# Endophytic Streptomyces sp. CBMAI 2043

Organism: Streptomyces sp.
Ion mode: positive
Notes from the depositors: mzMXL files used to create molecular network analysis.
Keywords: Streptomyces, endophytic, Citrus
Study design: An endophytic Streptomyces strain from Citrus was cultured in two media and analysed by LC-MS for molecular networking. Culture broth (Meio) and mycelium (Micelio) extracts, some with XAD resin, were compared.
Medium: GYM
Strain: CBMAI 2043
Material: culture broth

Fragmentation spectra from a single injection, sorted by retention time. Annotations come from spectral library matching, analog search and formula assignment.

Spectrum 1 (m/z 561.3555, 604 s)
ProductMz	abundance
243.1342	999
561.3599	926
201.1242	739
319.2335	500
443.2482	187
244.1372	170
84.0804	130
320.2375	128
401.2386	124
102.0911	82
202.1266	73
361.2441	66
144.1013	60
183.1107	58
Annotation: Putatively deferoxamine (C25H48N6O8, [M+H]+): CC(=O)N(O)CCCCCNC(=O)CCC(=O)N(O)CCCCCNC(=O)CCC(=O)N(O)CCCCCN.
Peaks:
  84.0804 = C5H10N+
  102.0911 = C5H12NO+
  144.1013 = C7H14NO2+ from *CCCCCN(O)C(C)=O
  201.1242 = C9H17N2O3+
  319.2335 = C14H31N4O4+ from *N(O)CCCCCNC(=O)CCC(=O)N(O)CCCCCN
  361.2441 = C16H33N4O5+
  401.2386 = C18H33N4O6+
  443.2482 = C20H35N4O7+
  561.3599 = C25H49N6O8+ (precursor)

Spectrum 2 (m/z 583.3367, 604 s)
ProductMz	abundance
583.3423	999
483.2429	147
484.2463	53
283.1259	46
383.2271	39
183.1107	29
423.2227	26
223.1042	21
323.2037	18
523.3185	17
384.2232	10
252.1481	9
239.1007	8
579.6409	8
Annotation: [M+Na]+ of C25H48N6O8: deferoxamine, CC(=O)N(O)CCCCCNC(=O)CCC(=O)N(O)CCCCCNC(=O)CCC(=O)N(O)CCCCCN, or an isomer much like it. Likely class: Fatty Acyls. (p = 0.98).
Chance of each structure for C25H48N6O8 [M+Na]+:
  deferoxamine, CC(=O)N(O)CCCCCNC(=O)CCC(=O)N(O)CCCCCNC(=O)CCC(=O)N(O)CCCCCN: 0.35
  CCCC(CNC(=O)CCC(=O)N(O)CCCCCN)N(O)C(=O)CCC(=O)NCCCCCN(O)C(C)=O: 0.10
  CCC(=O)N(C(=O)N(O)CCCCCN)C(CC)CCN(O)C(=O)CCC(=O)NCCCCCN(O)C(C)=O: 0.09
  CC(=O)ONCCCCCNC(=O)CCC(=O)N(O)CCCCCNC(=O)CCC(=O)N(O)CCCCCN: 0.08
  other: 0.38
Peaks:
  183.1107 = C7H16N2NaO2+
  223.1042 = C6H15N4O5+
  283.1259 = C11H20N2NaO5+
  323.2037 = C11H27N6O5+
  383.2271 = C16H32N4NaO5+
  384.2232 = C17H30N5O5+
  483.2429 = C20H36N4NaO8+
  583.3423 = C25H48N6NaO8+ (precursor)

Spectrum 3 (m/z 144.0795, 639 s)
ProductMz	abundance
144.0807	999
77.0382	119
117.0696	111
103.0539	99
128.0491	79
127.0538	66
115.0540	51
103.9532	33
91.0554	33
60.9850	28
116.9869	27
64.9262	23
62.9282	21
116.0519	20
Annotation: The ion is C10H10N+. (p = 1.00).
Peaks:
  77.0382 = C6H5+
  103.0539 = C8H7+
  115.0540 = C9H7+
  117.0696 = C9H9+
  127.0538 = C10H7+
  128.0491 = C9H6N+
  144.0807 = C10H10N+ (precursor)

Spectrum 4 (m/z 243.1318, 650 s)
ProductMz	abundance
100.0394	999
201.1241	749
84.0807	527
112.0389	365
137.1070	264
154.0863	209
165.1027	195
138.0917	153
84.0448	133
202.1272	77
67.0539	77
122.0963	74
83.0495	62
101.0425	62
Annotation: C11H18N2O4, seen as [M+H]+. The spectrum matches UNII-73HDP58ZFK, CC(=O)N(O)CCCCCN1C(=O)CCC1=O (MSI level 2). Ambiguous: CC(=O)N(O)CCCCCn1c(O)ccc1O fits too. Class: Organic acids and derivatives > Carboxylic acids and derivatives.
Peaks:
  67.0539 = C5H7+
  84.0448 = C4H6NO+
  84.0807 = C5H10N+
  100.0394 = C4H6NO2+
  112.0389 = C5H6NO2+
  122.0963 = C8H12N+
  137.1070 = C8H13N2+
  138.0917 = C8H12NO+
  154.0863 = C8H12NO2+
  165.1027 = C9H13N2O+
  201.1241 = C9H17N2O3+

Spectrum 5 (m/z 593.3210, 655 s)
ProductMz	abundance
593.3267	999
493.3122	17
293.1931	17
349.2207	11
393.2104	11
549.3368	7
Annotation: The ion is C26H46N6NaO8+. (p = 0.98).
Peaks:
  293.1931 = C10H25N6O4+
  549.3368 = C25H46N6NaO6+
  593.3267 = C26H46N6NaO8+ (precursor)

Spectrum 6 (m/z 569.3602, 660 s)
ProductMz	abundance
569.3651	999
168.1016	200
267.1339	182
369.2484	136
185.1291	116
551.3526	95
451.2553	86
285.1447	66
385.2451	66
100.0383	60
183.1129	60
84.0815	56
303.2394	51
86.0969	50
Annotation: Ion C27H49N6O7+, likely [M+H]+ of C27H48N6O7; structure open. (p = 0.91).
Peaks:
  84.0815 = C5H10N+
  86.0969 = C5H12N+
  168.1016 = C9H14NO2+
  183.1129 = C9H15N2O2+
  185.1291 = C9H17N2O2+
  267.1339 = C13H19N2O4+
  303.2394 = C14H31N4O3+
  369.2484 = C18H33N4O4+
  385.2451 = C18H33N4O5+
  451.2553 = C22H35N4O6+
  569.3651 = C27H49N6O7+ (precursor)

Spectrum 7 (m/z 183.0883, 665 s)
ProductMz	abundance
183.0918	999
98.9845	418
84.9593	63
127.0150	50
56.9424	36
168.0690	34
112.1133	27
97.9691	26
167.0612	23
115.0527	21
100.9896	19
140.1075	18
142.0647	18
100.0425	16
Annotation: No annotation.

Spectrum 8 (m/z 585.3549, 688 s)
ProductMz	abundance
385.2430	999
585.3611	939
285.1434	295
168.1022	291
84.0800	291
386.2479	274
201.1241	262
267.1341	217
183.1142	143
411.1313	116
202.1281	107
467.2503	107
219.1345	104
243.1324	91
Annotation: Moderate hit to dehydroxynocardamine, O=C1CCC(=O)NCCCCCN(O)C(=O)CCC(=O)NCCCCCN(O)C(=O)CCC(=O)NCCCCCN1; C27H48N6O8 as [M+H]+. The formula is firmer than the structure. (Macrolactams).
Peaks:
  84.0800 = C5H10N+
  168.1022 = C9H14NO2+
  201.1241 = C9H17N2O3+
  285.1434 = C13H21N2O5+
  385.2430 = C18H33N4O5+
  467.2503 = C22H35N4O7+
  585.3611 = C27H49N6O8+ (precursor)

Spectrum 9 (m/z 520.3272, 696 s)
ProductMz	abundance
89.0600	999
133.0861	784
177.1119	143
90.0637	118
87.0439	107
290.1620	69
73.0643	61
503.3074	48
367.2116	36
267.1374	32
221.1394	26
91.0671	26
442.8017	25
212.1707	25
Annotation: Best structure, with high confidence: undecaethylene glycol, OCCOCCOCCOCCOCCOCCOCCOCCOCCOCCOCCO (C22H46O12, [M+NH4]+). Likely class: Organooxygen compounds. (p = 0.94).
Chance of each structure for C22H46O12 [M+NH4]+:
  undecaethylene glycol, OCCOCCOCCOCCOCCOCCOCCOCCOCCOCCOCCO: 0.94
  other: 0.06
Peaks:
  73.0643 = C4H9O+
  87.0439 = C4H7O2+
  89.0600 = C4H9O2+ from *CCOCCO
  133.0861 = C6H13O3+ from *CCOCCOCCO
  177.1119 = C8H17O4+ from *CCOCCOCCOCCO
  503.3074 = C22H47O12+

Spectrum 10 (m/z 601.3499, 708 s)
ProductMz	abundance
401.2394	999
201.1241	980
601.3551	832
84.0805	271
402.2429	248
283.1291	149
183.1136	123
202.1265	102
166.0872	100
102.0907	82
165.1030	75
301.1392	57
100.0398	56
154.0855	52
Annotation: C27H48N6O9, seen as [M+H]+. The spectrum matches deferrioxamine E, O=C1CCC(=O)N(O)CCCCCNC(=O)CCC(=O)N(O)CCCCCNC(=O)CCC(=O)N(O)CCCCCN1 (MSI level 2).
Peaks:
  84.0805 = C5H10N+
  100.0398 = C4H6NO2+
  102.0907 = C5H12NO+
  154.0855 = C8H12NO2+
  165.1030 = C9H13N2O+
  183.1136 = C9H15N2O2+
  201.1241 = C9H17N2O3+
  301.1392 = C13H21N2O6+
  401.2394 = C18H33N4O6+
  601.3551 = C27H49N6O9+ (precursor)

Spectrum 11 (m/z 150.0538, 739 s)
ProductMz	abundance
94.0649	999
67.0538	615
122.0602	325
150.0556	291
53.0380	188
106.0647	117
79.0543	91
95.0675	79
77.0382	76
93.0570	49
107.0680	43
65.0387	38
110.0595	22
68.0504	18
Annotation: The ion is C8H8NO2+. (p = 1.00).
Peaks:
  53.0380 = C4H5+
  67.0538 = C5H7+
  77.0382 = C6H5+
  79.0543 = C6H7+
  94.0649 = C6H8N+
  106.0647 = C7H8N+
  122.0602 = C7H8NO+
  150.0556 = C8H8NO2+ (precursor)

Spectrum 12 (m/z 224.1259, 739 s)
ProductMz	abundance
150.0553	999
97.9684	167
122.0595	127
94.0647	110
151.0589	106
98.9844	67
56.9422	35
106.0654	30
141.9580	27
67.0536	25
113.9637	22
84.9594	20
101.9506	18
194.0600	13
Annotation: The ion is C12H18NO3+. (p = 0.99).
Peaks:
  94.0647 = C6H8N+
  122.0595 = C7H8NO+
  150.0553 = C8H8NO2+

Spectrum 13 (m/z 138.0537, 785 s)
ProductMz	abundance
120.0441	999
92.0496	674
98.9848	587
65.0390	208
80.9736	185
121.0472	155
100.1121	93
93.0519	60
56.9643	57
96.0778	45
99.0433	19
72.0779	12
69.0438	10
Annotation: The ion is C7H8NO2+. Another ion of the same compound would help confirm this. (p = 0.96).
Peaks:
  65.0390 = C5H5+
  92.0496 = C6H6N+
  120.0441 = C7H6NO+

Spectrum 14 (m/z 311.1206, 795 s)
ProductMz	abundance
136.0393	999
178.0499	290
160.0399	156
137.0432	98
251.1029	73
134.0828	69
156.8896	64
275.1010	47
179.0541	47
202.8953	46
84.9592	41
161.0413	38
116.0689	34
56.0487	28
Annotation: Ion C14H19N2O6+, likely [M+H]+ of C14H18N2O6; structure open. (p = 0.95).
Chance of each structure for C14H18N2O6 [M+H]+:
  COC(=O)C(NC(=O)c1cccc(NC(C)=O)c1O)C(C)O (in silico): 0.14
  other: 0.86
Peaks:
  136.0393 = C7H6NO2+
  160.0399 = C9H6NO2+
  178.0499 = C9H8NO3+
  251.1029 = C12H15N2O4+

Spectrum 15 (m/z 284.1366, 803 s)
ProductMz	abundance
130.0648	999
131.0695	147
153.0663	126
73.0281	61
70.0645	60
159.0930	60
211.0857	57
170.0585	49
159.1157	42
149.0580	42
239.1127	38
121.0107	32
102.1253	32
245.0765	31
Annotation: [M+H]+ of C16H17N3O2: cyclo(L-Trp-L-Pro), O=C1NC(Cc2c[nH]c3ccccc23)C(=O)N2CCCC12, or an isomer much like it. Likely class: Carboxylic acids and derivatives. (p = 0.93).
Chance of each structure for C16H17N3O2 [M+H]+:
  cyclo(L-Trp-L-Pro), O=C1NC(Cc2c[nH]c3ccccc23)C(=O)N2CCCC12: 0.93
  other: 0.07
Peaks:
  70.0645 = C4H8N+
  73.0281 = C3H5O2+
  130.0648 = C9H8N+
  153.0663 = C7H9N2O2+
  211.0857 = C13H11N2O+

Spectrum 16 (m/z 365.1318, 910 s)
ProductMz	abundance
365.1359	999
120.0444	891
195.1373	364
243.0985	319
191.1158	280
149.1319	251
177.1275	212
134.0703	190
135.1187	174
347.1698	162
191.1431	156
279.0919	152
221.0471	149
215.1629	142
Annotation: No annotation.

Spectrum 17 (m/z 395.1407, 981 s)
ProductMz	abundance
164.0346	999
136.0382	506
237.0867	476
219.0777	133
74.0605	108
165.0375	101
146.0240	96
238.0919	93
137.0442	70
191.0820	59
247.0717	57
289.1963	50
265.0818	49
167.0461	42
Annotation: Ion C18H23N2O8+, likely [M+H]+ of C18H22N2O8; structure open. Likely class: Benzene and substituted derivatives. (p = 0.96).
Chance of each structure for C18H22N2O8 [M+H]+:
  CC1OC(=O)C(C)C(O)C(C)OC(=O)C1NC(=O)c1cccc(NC=O)c1O: 0.48
  CCC1C(=O)OC(C)C(NC(=O)c2cccc(NC=O)c2O)C(=O)OCC1O (in silico): 0.04
  other: 0.48
Peaks:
  74.0605 = C3H8NO+
  164.0346 = C8H6NO3+
  191.0820 = C10H11N2O2+
  237.0867 = C11H13N2O4+
  247.0717 = C12H11N2O4+
  265.0818 = C12H13N2O5+

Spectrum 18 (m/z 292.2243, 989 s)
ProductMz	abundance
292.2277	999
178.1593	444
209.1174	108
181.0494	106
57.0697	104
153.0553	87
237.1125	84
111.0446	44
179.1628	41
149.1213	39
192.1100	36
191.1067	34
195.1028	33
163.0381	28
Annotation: The ion is C18H30NO2+. (p = 0.93).
Peaks:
  57.0697 = C4H9+
  111.0446 = C6H7O2+
  178.1593 = C12H20N+
  191.1067 = C12H15O2+
  292.2277 = C18H30NO2+ (precursor)

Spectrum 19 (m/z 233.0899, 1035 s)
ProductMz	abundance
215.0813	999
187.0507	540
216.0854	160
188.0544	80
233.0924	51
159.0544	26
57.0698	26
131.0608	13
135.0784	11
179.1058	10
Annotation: nalidixic acid, C12H12N2O3, [M+H]+, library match (level 2). SMILES CCn1cc(C(=O)O)c(=O)c2ccc(C)nc21.
Peaks:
  131.0608 = C8H7N2+
  159.0544 = C9H7N2O+
  187.0507 = C10H7N2O2+
  215.0813 = C12H11N2O2+
  233.0924 = C12H13N2O3+ (precursor)

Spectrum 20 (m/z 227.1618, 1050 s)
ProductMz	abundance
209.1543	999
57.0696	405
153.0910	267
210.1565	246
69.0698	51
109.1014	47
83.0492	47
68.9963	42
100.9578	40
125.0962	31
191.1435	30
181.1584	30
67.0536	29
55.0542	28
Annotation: Ion C13H23O3+, likely [M+H]+ of C13H22O3; structure open. (p = 0.95).
Peaks:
  57.0696 = C4H9+
  68.9963 = C3HO2+
  69.0698 = C5H9+
  83.0492 = C5H7O+
  109.1014 = C8H13+
  153.0910 = C9H13O2+
  209.1543 = C13H21O2+

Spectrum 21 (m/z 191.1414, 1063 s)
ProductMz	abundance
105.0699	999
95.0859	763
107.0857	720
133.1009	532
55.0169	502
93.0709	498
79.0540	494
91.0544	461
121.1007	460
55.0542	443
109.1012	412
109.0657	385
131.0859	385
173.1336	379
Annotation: The ion is C13H19O+. (p = 1.00).
Peaks:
  55.0169 = C3H3O+
  55.0542 = C4H7+
  79.0540 = C6H7+
  91.0544 = C7H7+
  95.0859 = C7H11+
  105.0699 = C8H9+
  107.0857 = C8H11+
  109.0657 = C7H9O+
  109.1012 = C8H13+
  121.1007 = C9H13+
  131.0859 = C10H11+
  133.1009 = C10H13+

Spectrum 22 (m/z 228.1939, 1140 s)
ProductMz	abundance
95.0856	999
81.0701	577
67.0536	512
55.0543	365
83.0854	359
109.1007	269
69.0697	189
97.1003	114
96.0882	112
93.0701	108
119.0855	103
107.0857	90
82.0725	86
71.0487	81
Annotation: The ion is C13H26NO2+. (p = 1.00).
Peaks:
  55.0543 = C4H7+
  67.0536 = C5H7+
  69.0697 = C5H9+
  71.0487 = C4H7O+
  81.0701 = C6H9+
  83.0854 = C6H11+
  93.0701 = C7H9+
  95.0856 = C7H11+
  97.1003 = C7H13+
  107.0857 = C8H11+
  109.1007 = C8H13+
  119.0855 = C9H11+

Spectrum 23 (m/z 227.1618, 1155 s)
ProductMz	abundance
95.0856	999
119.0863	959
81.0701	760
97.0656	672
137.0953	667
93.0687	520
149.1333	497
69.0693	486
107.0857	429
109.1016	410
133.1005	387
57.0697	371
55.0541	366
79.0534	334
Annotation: Ion C13H23O3+, likely [M+H]+ of C13H22O3; structure open. (p = 0.92).
Peaks:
  55.0541 = C4H7+
  57.0697 = C4H9+
  69.0693 = C5H9+
  79.0534 = C6H7+
  81.0701 = C6H9+
  95.0856 = C7H11+
  97.0656 = C6H9O+
  107.0857 = C8H11+
  109.1016 = C8H13+
  119.0863 = C9H11+
  133.1005 = C10H13+
  137.0953 = C9H13O+
  149.1333 = C11H17+

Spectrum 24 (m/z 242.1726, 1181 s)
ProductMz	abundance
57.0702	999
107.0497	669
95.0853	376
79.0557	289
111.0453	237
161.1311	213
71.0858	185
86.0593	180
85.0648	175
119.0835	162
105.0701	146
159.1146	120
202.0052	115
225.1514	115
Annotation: The ion is C13H24NO3+. (p = 0.99).
Peaks:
  57.0702 = C4H9+
  71.0858 = C5H11+
  85.0648 = C5H9O+
  95.0853 = C7H11+
  105.0701 = C8H9+
  107.0497 = C7H7O+

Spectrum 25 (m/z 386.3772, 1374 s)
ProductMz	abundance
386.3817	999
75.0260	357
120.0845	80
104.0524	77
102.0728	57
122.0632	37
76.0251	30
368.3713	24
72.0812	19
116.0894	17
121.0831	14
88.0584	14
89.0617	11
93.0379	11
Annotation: Unknown.

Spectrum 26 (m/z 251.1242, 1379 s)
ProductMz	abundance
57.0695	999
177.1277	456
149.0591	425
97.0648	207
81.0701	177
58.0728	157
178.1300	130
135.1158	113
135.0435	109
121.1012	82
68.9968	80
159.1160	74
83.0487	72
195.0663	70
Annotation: Ion C14H19O4+, likely [M+H]+ of C14H18O4; structure open. (p = 0.94).
Chance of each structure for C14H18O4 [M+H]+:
  3,6-ditert-butylfuro[3,2-b]furan-2,5-dione, CC(C)(C)C1=C2OC(=O)C(C(C)(C)C)=C2OC1=O: 0.09
  1,4-ditert-butylfuro[3,4-c]furan-3,6-dione, CC(C)(C)C1=C2C(=O)OC(C(C)(C)C)=C2C(=O)O1: 0.07
  C=CC1(C)COC(=O)C12OC(C(C)CC)=CC2=O: 0.06
  other: 0.78
Peaks:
  57.0695 = C4H9+
  68.9968 = C3HO2+
  81.0701 = C6H9+
  83.0487 = C5H7O+
  97.0648 = C6H9O+
  121.1012 = C9H13+
  135.0435 = C8H7O2+
  135.1158 = C10H15+
  149.0591 = C9H9O2+
  159.1160 = C12H15+
  177.1277 = C12H17O+

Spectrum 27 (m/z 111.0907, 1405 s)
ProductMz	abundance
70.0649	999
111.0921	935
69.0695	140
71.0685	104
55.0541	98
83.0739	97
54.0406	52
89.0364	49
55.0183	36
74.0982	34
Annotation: The ion is C6H11N2+. (p = 1.00).
Peaks:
  55.0541 = C4H7+
  69.0695 = C5H9+
  70.0649 = C4H8N+
  111.0921 = C6H11N2+ (precursor)

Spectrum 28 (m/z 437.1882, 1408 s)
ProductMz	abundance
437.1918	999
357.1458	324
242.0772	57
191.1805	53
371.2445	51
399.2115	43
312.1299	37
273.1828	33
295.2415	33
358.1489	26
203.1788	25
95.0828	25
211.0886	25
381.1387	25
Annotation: Not annotated.

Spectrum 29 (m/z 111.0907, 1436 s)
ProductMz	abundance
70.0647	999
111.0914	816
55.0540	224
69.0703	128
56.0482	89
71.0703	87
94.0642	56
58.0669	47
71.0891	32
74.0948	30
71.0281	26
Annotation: The ion is C6H11N2+. (p = 1.00).
Peaks:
  55.0540 = C4H7+
  69.0703 = C5H9+
  70.0647 = C4H8N+
  94.0642 = C6H8N+
  111.0914 = C6H11N2+ (precursor)

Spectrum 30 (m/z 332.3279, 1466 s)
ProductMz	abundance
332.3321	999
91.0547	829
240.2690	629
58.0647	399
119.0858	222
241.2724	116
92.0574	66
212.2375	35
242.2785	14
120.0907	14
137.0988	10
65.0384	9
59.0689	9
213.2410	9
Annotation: [M]+ of C23H42N: Benzyl-dimethyl-tetradecylammonium, CCCCCCCCCCCCCC[N+](C)(C)Cc1ccccc1, or an isomer much like it. (p = 0.96).
Chance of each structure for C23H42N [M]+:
  Benzyl-dimethyl-tetradecylammonium, CCCCCCCCCCCCCC[N+](C)(C)Cc1ccccc1: 0.96
  other: 0.04
Peaks:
  58.0647 = C3H8N+
  91.0547 = C7H7+
  119.0858 = C9H11+
  212.2375 = C14H30N+
  240.2690 = C16H34N+
  332.3321 = C23H42N+ (precursor)

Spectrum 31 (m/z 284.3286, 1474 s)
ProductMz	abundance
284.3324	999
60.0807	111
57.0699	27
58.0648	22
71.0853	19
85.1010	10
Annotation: Ion C19H42N+, likely [M]+ of C19H42N; structure open. (p = 1.00).
Chance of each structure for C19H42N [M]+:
  cetrimonium, CCCCCCCCCCCCCCCC[N+](C)(C)C: 0.18
  other: 0.82
Peaks:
  57.0699 = C4H9+
  58.0648 = C3H8N+
  60.0807 = C3H10N+
  71.0853 = C5H11+
  85.1010 = C6H13+
  284.3324 = C19H42N+ (precursor)

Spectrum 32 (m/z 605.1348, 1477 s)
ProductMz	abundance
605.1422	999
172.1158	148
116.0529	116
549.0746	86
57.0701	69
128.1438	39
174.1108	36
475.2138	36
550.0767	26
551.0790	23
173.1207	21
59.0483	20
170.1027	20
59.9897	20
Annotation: Formula only (level 4): C24H25FN8O6S2, [M+H]+.
Peaks:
  57.0701 = C4H9+
  59.0483 = C3H7O+
  59.9897 = CH2NS+
  116.0529 = C5H10NS+
  128.1438 = C8H18N+
  170.1027 = C6H12N5O+
  172.1158 = C9H18NS+
  549.0746 = C20H18FN8O6S2+
  605.1422 = C24H26FN8O6S2+ (precursor)

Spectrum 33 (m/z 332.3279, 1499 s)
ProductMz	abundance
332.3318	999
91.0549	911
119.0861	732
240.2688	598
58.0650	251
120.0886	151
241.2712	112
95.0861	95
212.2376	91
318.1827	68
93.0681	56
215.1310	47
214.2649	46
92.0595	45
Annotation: The ion is C23H42N+. Likely class: Benzene and substituted derivatives. (p = 1.00).
Peaks:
  58.0650 = C3H8N+
  91.0549 = C7H7+
  95.0861 = C7H11+
  119.0861 = C9H11+
  212.2376 = C14H30N+
  240.2688 = C16H34N+
  332.3318 = C23H42N+ (precursor)
